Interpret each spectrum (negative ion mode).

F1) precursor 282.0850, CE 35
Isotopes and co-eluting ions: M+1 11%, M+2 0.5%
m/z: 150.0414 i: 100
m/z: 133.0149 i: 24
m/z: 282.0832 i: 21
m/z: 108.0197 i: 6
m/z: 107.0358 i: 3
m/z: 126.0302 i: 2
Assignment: Level 2: Guanosine | C10H13N5O5 | [M-H]- | c1(=N)nc(O)c2ncn(C3OC(CO)C(O)C3O)c2[nH]1. (Nucleosides, nucleotides, and analogues / Purine nucleosides). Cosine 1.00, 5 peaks. RT 239 s.
Assigned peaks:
282.0832 precursor
150.0414 C5H4N5O-
126.0302 C4H4N3O2-
108.0197 C4H2N3O-
107.0358 C4H3N4-

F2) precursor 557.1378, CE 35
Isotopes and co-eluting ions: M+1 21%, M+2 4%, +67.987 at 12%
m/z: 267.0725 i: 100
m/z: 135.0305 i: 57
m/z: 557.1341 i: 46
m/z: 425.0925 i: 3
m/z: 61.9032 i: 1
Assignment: Composition C20H22N8NaO10-; not identified further. This ion alone may not settle the call. Confidence 0.97. RT 240 s.
Assigned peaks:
557.1341 precursor
135.0305 C5H3N4O-

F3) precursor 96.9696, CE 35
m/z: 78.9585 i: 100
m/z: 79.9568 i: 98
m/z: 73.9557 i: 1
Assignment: Composition H2O4P-; not identified further. Possibly formed in the source. Confidence 0.95. RT 241 s.
Assigned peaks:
78.9585 O3P- (loss of H2O)

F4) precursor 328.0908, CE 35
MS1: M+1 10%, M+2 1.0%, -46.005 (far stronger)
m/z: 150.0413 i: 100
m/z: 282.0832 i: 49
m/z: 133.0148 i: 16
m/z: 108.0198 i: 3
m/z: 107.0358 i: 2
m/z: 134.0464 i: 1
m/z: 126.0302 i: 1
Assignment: Composition C11H14N5O7-; not identified further. Likely class: Purine nucleosides. Confidence 1.00. RT 242 s.
Assigned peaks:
282.0832 C10H12N5O5- (loss of CH2O2)
150.0413 C5H4N5O-

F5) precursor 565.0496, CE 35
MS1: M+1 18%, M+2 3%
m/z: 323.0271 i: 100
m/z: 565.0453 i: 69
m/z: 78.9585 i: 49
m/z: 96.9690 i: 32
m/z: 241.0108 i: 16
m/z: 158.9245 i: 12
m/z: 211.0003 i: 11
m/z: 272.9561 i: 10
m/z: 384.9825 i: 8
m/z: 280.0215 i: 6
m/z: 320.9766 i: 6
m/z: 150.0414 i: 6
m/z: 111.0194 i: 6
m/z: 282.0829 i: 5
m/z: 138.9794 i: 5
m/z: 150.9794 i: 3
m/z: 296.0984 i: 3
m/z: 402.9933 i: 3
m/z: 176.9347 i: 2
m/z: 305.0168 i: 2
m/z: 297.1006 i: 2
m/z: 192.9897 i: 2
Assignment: C15H24N2O17P2, seen as [M-H]-. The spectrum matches Uridine diphosphate glucose, O=c1nc(O)ccn1C1OC(COP(=O)(O)OP(=O)(O)OC2OC(CO)C(O)C(O)C2O)C(O)C1O (MSI level 2). No standard was run, so an isomer is possible. Belongs to Nucleosides, nucleotides, and analogues > Pyrimidine nucleotides. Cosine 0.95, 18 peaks. RT 244 s.
Assigned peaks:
565.0453 precursor
402.9933 C9H13N2O12P2-
384.9825 C9H11N2O11P2-
323.0271 C9H12N2O9P-
320.9766 C6H11O11P2-
305.0168 C9H10N2O8P-
280.0215 C8H11NO8P-
241.0108 C6H10O8P-
211.0003 C5H8O7P-
192.9897 C5H6O6P-
150.9794 C3H4O5P-
138.9794 C2H4O5P-
111.0194 C4H3N2O2-
96.9690 H2O4P-
78.9585 O3P-

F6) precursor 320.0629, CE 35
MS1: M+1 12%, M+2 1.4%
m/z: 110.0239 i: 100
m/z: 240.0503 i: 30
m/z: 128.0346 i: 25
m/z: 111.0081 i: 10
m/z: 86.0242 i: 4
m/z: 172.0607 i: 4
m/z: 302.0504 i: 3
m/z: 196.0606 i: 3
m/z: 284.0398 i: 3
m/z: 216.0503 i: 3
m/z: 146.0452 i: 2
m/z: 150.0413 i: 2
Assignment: C11H14NO10-; most likely C11H15NO10 as [M-H]-. No structure assigned. Likely class: Carboxylic acids and derivatives. Confidence 1.00. RT 245 s.
Assigned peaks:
240.0503 C10H10NO6- (loss of CH4O4)
128.0346 C5H6NO3-
111.0081 C5H3O3-
110.0239 C5H4NO2-
86.0242 C3H4NO2-
Ranked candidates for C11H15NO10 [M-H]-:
O=C(O)CCC(NC(=O)CC(O)(CC(=O)O)C(=O)O)C(=O)O, p=0.47
O=C(O)CCC(NC(=O)C(O)(CC(=O)O)CC(=O)O)C(=O)O, p=0.30
not listed, p=0.23

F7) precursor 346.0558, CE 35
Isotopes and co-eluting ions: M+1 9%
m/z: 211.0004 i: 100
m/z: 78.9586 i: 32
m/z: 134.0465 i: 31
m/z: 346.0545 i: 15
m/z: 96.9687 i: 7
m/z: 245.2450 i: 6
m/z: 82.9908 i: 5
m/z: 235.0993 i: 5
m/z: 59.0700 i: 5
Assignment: Composition C10H13N5O7P-; not identified further. Likely class: Purine nucleotides. Confidence 1.00. RT 260 s.
Assigned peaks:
346.0545 precursor
211.0004 C5H8O7P-
134.0465 C5H4N5-
96.9687 H2O4P-
82.9908 H4O3P-
78.9586 O3P-

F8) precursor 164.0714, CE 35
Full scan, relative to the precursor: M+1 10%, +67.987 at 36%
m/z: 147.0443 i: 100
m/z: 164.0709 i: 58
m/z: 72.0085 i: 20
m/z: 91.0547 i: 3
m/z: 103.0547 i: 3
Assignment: Best structure, with high confidence: Phenylalanine, NC(Cc1ccccc1)C(=O)O (C9H11NO2, [M-H]-). Likely class: Carboxylic acids and derivatives. Confidence 0.97. RT 263 s.
Assigned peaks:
164.0709 precursor
147.0443 C9H7O2- (loss of NH3)
72.0085 C2H2NO2- (loss of C7H8)
Ranked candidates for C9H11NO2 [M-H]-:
Phenylalanine, NC(Cc1ccccc1)C(=O)O, p=0.97
not listed, p=0.03

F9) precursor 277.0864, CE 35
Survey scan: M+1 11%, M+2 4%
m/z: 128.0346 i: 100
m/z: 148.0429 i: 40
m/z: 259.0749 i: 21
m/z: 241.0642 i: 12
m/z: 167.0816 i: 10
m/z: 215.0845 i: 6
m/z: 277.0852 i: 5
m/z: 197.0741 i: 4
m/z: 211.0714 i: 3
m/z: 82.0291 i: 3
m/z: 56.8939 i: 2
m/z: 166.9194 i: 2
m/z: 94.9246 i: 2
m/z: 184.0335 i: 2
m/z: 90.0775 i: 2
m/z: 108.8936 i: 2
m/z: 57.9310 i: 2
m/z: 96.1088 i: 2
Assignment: Level 2: gamma-Glutamylmethionine | C10H18N2O5S | [M-H]- | CSCCC(NC(=O)CCC(N)C(=O)O)C(=O)O. Compound class: Carboxylic acids and derivatives. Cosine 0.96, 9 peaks. RT 266 s.
Assigned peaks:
277.0852 precursor
259.0749 C10H15N2O4S- (loss of H2O)
241.0642 C10H13N2O3S- (loss of 2 H2O)
215.0845 C9H15N2O2S- (loss of CH2O3)
211.0714 C9H11N2O4- (loss of CH6OS)
197.0741 C9H13N2OS- (loss of CH4O4)
167.0816 C8H11N2O2-
148.0429 C5H10NO2S-
128.0346 C5H6NO3-
82.0291 C4H4NO-

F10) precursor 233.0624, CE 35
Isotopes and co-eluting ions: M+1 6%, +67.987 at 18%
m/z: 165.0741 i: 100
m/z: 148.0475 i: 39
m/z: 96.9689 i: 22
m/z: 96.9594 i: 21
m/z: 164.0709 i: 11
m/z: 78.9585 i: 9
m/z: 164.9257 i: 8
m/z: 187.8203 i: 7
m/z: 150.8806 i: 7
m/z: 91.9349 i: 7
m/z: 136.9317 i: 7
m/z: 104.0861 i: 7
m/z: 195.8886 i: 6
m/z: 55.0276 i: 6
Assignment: Unknown. RT 268 s.

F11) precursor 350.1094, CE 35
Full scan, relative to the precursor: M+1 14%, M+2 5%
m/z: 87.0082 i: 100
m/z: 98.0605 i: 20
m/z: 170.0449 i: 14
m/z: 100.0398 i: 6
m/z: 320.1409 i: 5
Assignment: C13H20NO10-; most likely C13H21NO10 as [M-H]-. No structure assigned. Likely class: Organooxygen compounds. Confidence 0.96. RT 270 s.
Assigned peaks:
170.0449 C7H8NO4-
100.0398 C4H6NO2-
98.0605 C5H8NO-
87.0082 C3H3O3-
Ranked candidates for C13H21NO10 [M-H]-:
N-Acetyl-9-O-acetylneuraminic acid, CC(=O)NC1C(O)CC(O)(C(=O)O)OC1C(O)C(O)COC(C)=O, p=0.47
7-O-Acetyl-N-acetylneuraminic acid, CC(=O)NC1C(O)CC(O)(C(=O)O)OC1C(OC(C)=O)C(O)CO, p=0.10
CC(=O)NC(C(O)CC(=O)C(=O)O)C(O)C(O)C(O)COC(C)=O, p=0.05
CC(=O)NC1C(O)CC(O)(C(=O)O)OC1C(O)C(CO)OC(C)=O, p=0.04
CC(=O)NC1C(OC(C)=O)CC(O)(C(=O)O)OC1C(O)C(O)CO, p=0.03
not listed, p=0.31

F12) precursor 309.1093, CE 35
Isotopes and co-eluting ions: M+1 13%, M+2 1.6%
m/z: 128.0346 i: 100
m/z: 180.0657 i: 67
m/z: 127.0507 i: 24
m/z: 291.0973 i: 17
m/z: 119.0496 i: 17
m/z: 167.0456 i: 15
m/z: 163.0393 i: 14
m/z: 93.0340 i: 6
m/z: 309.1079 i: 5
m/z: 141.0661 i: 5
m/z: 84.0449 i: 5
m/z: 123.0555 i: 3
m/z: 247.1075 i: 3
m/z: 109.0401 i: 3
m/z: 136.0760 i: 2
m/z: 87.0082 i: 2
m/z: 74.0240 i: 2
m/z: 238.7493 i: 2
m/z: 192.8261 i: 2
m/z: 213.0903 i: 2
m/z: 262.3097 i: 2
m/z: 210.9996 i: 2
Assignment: Level 2: Glutamyltyrosine | C14H18N2O6 | [M-H]- | NC(CCC(O)=NC(Cc1ccc(O)cc1)C(=O)O)C(=O)O. Compound class: Organic acids and derivatives > Carboxylic acids and derivatives. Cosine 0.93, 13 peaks. RT 294 s.
Assigned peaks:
309.1079 precursor
291.0973 C14H15N2O5- (loss of H2O)
247.1075 C13H15N2O3- (loss of CH2O3)
180.0657 C9H10NO3-
167.0456 C7H7N2O3-
163.0393 C9H7O3-
141.0661 C6H9N2O2-
128.0346 C5H6NO3-
127.0507 C5H7N2O2-
123.0555 C6H7N2O-
119.0496 C8H7O-
109.0401 C5H5N2O-
93.0340 C6H5O-

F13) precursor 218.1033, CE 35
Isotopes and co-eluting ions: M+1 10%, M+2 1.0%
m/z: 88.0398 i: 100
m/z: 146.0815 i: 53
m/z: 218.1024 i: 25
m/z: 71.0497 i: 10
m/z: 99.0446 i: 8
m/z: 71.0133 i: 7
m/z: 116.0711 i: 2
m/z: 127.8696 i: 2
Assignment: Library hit: pantothenic acid; C9H17NO5; [M-H]-; CC(C)(CO)C(O)C(=O)NCCC(=O)O. Stereochemistry is not determined. Class: Organic oxygen compounds / Organooxygen compounds. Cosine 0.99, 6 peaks. RT 303 s.
Assigned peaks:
218.1024 precursor
146.0815 C6H12NO3- (loss of C3H4O2)
116.0711 C5H10NO2-
99.0446 C5H7O2-
88.0398 C3H6NO2-
71.0497 C4H7O-
71.0133 C3H3O2-

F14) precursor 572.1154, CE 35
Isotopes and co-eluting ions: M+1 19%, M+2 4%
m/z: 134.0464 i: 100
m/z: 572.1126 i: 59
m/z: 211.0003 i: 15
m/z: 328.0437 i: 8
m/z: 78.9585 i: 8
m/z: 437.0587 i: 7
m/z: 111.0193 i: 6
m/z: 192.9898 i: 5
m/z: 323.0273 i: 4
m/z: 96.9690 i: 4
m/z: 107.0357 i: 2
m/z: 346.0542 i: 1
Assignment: C19H23N7O12P-; most likely C19H24N7O12P as [M-H]-. No structure assigned. Confidence 0.99. RT 316 s.
Assigned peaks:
572.1126 precursor
211.0003 C5H8O7P-
192.9898 C5H6O6P-
134.0464 C5H4N5-
111.0193 C4H3N2O2-
96.9690 H2O4P-
78.9585 O3P-
Ranked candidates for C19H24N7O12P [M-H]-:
Nc1ncnc2c1ncn2C1OC(CO)C(OP(=O)(O)OCC2OC(n3ccc(=O)[nH]c3=O)C(O)C2O)C1O, p=0.48
Uridylyladenosine, Nc1ncnc2c1ncn2C1OC(COP(=O)(O)OC2C(CO)OC(n3ccc(=O)[nH]c3=O)C2O)C(O)C1O, p=0.15
Nc1ncnc2c1ncn2C1OC(CO)C(O)C1OP(=O)(O)OCC1OC(n2ccc(=O)[nH]c2=O)C(O)C1O, p=0.07
Nc1ncnc2c1ncn2C1OC(COP(=O)(O)OC2C(O)C(CO)OC2n2ccc(O)nc2=O)C(O)C1O, p=0.05
not listed, p=0.25

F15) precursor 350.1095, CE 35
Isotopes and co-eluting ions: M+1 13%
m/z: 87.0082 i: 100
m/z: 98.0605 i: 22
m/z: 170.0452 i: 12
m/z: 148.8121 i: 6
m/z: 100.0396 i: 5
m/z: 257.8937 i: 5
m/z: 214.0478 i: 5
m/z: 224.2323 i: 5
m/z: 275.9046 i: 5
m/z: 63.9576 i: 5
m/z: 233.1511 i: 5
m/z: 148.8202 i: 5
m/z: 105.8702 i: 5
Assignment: C13H20NO10-; most likely C13H21NO10 as [M-H]-. No structure assigned. Likely class: Organooxygen compounds. Confidence 0.92. RT 317 s.
Assigned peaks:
170.0452 C7H8NO4-
100.0396 C4H6NO2-
98.0605 C5H8NO-
87.0082 C3H3O3-
Ranked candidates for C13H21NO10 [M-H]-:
N-Acetyl-9-O-acetylneuraminic acid, CC(=O)NC1C(O)CC(O)(C(=O)O)OC1C(O)C(O)COC(C)=O, p=0.49
7-O-Acetyl-N-acetylneuraminic acid, CC(=O)NC1C(O)CC(O)(C(=O)O)OC1C(OC(C)=O)C(O)CO, p=0.11
CC(=O)NC1C(OC(C)=O)CC(O)(C(=O)O)OC1C(O)C(O)CO, p=0.06
CC(=O)NC1C(O)CC(O)(C(=O)O)OC1C(O)C(CO)OC(C)=O, p=0.04
not listed, p=0.30

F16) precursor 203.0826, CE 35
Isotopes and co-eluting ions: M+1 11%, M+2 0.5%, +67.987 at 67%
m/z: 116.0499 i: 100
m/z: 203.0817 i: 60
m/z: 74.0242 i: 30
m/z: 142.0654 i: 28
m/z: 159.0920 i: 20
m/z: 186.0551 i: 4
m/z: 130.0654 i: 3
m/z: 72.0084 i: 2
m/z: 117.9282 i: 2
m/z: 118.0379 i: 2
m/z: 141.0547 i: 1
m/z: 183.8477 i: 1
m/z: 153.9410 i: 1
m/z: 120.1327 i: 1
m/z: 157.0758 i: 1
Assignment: C11H12N2O2, seen as [M-H]-. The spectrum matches Tryptophan, NC(Cc1c[nH]c2ccccc12)C(=O)O (MSI level 2). Class: Indoles and derivatives. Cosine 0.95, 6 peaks. RT 327 s.
Assigned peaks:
203.0817 precursor
186.0551 C11H8NO2- (loss of NH3)
159.0920 C10H11N2- (loss of CO2)
142.0654 C10H8N- (loss of CH3NO2)
116.0499 C8H6N- (loss of C3H5NO2)
74.0242 C2H4NO2- glycinate
72.0084 C2H2NO2-

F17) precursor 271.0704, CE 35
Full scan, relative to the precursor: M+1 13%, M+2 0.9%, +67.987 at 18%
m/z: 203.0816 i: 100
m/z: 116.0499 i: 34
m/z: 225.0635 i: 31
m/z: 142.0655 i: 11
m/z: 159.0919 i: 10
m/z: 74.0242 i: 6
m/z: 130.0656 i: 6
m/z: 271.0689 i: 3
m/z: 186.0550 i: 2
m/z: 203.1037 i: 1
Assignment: Composition C12H12N2NaO4-; not identified further. This ion alone may not settle the call. Confidence 0.95. RT 327 s.
Assigned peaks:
271.0689 precursor
225.0635 C11H10N2NaO2- (loss of CH2O2)
203.0816 C11H11N2O2- (loss of CHNaO2)
159.0919 C10H11N2-
142.0655 C10H8N-
130.0656 C9H8N-
116.0499 C8H6N-
74.0242 C2H4NO2-

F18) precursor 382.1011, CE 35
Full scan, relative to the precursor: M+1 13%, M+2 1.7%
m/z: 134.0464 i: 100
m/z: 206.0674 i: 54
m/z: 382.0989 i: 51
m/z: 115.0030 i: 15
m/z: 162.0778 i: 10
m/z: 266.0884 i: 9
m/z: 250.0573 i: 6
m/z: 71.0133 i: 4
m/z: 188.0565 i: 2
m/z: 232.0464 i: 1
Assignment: [M-H]- of S-N6-succinyladenosine (C14H17N5O8); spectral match. O=C(O)CC(Nc1ncnc2c1ncn2C1OC(CO)C(O)C1O)C(=O)O. Class: Nucleosides, nucleotides, and analogues / Purine nucleosides. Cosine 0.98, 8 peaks. RT 332 s.
Assigned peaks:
382.0989 precursor
266.0884 C10H12N5O4-
250.0573 C9H8N5O4-
206.0674 C8H8N5O2-
188.0565 C8H6N5O-
162.0778 C7H8N5-
134.0464 C5H4N5- deprotonated adenine
115.0030 C4H3O4-
71.0133 C3H3O2-

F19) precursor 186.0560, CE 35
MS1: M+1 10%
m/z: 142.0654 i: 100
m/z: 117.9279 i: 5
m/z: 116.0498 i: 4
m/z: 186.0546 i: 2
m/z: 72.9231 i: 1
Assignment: C11H8NO2-; most likely C11H9NO2 as [M-H]-. No structure assigned. Likely class: Indoles and derivatives. Confidence 0.99. RT 336 s.
Assigned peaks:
186.0546 precursor
142.0654 C10H8N- (loss of CO2)
116.0498 C8H6N- (loss of C3H2O2)
Ranked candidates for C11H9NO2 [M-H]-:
Indoleacrylic acid, O=C(O)C=Cc1c[nH]c2ccccc12, p=0.36
not listed, p=0.64

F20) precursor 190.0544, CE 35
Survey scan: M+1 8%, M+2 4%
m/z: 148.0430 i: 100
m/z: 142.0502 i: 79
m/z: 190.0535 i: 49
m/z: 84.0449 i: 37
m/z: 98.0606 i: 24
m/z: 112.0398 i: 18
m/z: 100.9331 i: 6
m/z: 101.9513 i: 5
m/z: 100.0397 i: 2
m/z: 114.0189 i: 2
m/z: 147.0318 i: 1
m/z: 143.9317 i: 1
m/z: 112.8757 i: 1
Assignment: [M-H]- of N-acetyl-dl-methionine (C7H13NO3S); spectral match. CSCCC(N=C(C)O)C(=O)O. Belongs to Organic acids and derivatives / Carboxylic acids and derivatives. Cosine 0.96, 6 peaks. RT 354 s.
Assigned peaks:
190.0535 precursor
148.0430 C5H10NO2S- (loss of C2H2O)
142.0502 C6H8NO3- (loss of CH4S)
112.0398 C5H6NO2- (loss of C2H6OS)
100.0397 C4H6NO2- (loss of C3H6OS)
98.0606 C5H8NO- (loss of C2H4O2S)
84.0449 C4H6NO-

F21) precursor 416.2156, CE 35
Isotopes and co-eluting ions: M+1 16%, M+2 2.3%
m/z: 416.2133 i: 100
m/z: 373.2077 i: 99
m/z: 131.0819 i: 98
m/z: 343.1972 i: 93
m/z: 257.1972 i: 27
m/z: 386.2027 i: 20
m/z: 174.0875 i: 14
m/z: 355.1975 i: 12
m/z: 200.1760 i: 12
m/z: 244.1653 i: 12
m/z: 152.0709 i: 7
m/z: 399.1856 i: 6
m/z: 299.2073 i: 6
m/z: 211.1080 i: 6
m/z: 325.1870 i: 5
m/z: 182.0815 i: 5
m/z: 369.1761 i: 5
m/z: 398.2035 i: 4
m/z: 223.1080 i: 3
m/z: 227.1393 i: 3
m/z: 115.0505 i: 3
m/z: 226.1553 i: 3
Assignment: C17H30N5O7-; most likely C17H31N5O7 as [M-H]-. No structure assigned. Likely class: Polypeptides. Confidence 0.98. RT 365 s.
Assigned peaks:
416.2133 precursor
399.1856 C17H27N4O7- (loss of NH3)
386.2027 C16H28N5O6- (loss of CH2O)
373.2077 C16H29N4O6- (loss of HNCO)
369.1761 C16H25N4O6- (loss of CH5NO)
355.1975 C16H27N4O5- (loss of CH3NO2)
343.1972 C15H27N4O5- (loss of C2H3NO2)
325.1870 C15H25N4O4- (loss of C2H5NO3)
299.2073 C14H27N4O3-
257.1972 C12H25N4O2-
244.1653 C11H22N3O3-
211.1080 C10H15N2O3-
200.1760 C10H22N3O-
182.0815 C9H12NO3-
174.0875 C6H12N3O3-
152.0709 C8H10NO2-
131.0819 C5H11N2O2-

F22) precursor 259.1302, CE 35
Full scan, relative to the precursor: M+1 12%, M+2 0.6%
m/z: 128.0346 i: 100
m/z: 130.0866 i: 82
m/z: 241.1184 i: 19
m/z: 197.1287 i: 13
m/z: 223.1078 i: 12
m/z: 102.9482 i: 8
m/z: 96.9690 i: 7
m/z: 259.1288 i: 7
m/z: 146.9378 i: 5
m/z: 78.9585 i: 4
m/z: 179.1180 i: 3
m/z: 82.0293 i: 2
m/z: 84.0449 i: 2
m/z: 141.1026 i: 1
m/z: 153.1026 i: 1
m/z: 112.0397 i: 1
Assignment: Composition C11H19N2O5-; not identified further. Likely class: Carboxylic acids and derivatives. Confidence 1.00. RT 367 s.
Assigned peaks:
259.1288 precursor
241.1184 C11H17N2O4- (loss of H2O)
223.1078 C11H15N2O3- (loss of 2 H2O)
197.1287 C10H17N2O2- (loss of CH2O3)
130.0866 C6H12NO2-
128.0346 C5H6NO3-

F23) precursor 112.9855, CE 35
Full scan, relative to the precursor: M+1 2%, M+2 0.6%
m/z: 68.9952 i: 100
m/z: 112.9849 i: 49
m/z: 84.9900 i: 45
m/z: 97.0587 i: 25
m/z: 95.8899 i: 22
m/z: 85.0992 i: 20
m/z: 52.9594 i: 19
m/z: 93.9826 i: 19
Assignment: C2F3O2-; most likely C2HF3O2 as [M-H]-. No structure assigned. Likely class: Carboxylic acids and derivatives. Confidence 0.91. RT 394 s.
Assigned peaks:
112.9849 precursor
84.9900 CF3O- (loss of CO)
68.9952 CF3- (loss of CO2)
Ranked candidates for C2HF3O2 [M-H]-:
Trifluoroacetic acid, O=C(O)C(F)(F)F, p=0.50
2,2-difluoro-2-hydroxyacetyl fluoride, O=C(F)C(O)(F)F, p=0.16
fluoro 2,2-difluoroacetate, O=C(OF)C(F)F, p=0.04
not listed, p=0.30

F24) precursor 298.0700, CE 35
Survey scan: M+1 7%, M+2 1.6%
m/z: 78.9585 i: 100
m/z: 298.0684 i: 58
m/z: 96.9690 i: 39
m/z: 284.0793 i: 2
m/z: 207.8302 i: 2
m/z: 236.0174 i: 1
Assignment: C9H17NO8P-; most likely C9H18NO8P as [M-H]-. No structure assigned. Confidence 0.99. RT 398 s.
Assigned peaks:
298.0684 precursor
96.9690 H2O4P-
78.9585 O3P-
Ranked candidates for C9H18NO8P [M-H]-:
O=C(O)C1CCCN1CC(O)C(O)COP(=O)(O)O, p=0.38
Phosphopantothenic acid, CC(C)(COP(=O)(O)O)C(O)C(=O)NCCC(=O)O, p=0.22
not listed, p=0.40

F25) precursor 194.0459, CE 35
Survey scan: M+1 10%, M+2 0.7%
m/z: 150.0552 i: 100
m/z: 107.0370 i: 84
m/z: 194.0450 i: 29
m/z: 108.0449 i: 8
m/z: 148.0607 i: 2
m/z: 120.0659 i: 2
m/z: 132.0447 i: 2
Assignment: Best structure, with high confidence: N-Acetyl Mesalazine, CC(=O)Nc1ccc(O)c(C(=O)O)c1 (C9H9NO4, [M-H]-). Likely class: Benzene and substituted derivatives. Confidence 0.96. RT 448 s.
Assigned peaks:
194.0450 precursor
150.0552 C8H8NO2- (loss of CO2)
108.0449 C6H6NO- (loss of C3H2O3)
107.0370 C6H5NO-•
Ranked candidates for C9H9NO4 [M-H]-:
N-Acetyl Mesalazine, CC(=O)Nc1ccc(O)c(C(=O)O)c1, p=0.96
not listed, p=0.04

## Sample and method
Source: Homo sapiens
Mass spectrometer: Thermo Fusion Tribrid Orbitrap
Study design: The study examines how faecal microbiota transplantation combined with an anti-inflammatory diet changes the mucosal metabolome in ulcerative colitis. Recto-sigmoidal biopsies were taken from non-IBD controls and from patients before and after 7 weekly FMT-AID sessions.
Clinical group: ulcerative colitis
Treatment: before FMT-AID
Material: colon biopsy
Sample: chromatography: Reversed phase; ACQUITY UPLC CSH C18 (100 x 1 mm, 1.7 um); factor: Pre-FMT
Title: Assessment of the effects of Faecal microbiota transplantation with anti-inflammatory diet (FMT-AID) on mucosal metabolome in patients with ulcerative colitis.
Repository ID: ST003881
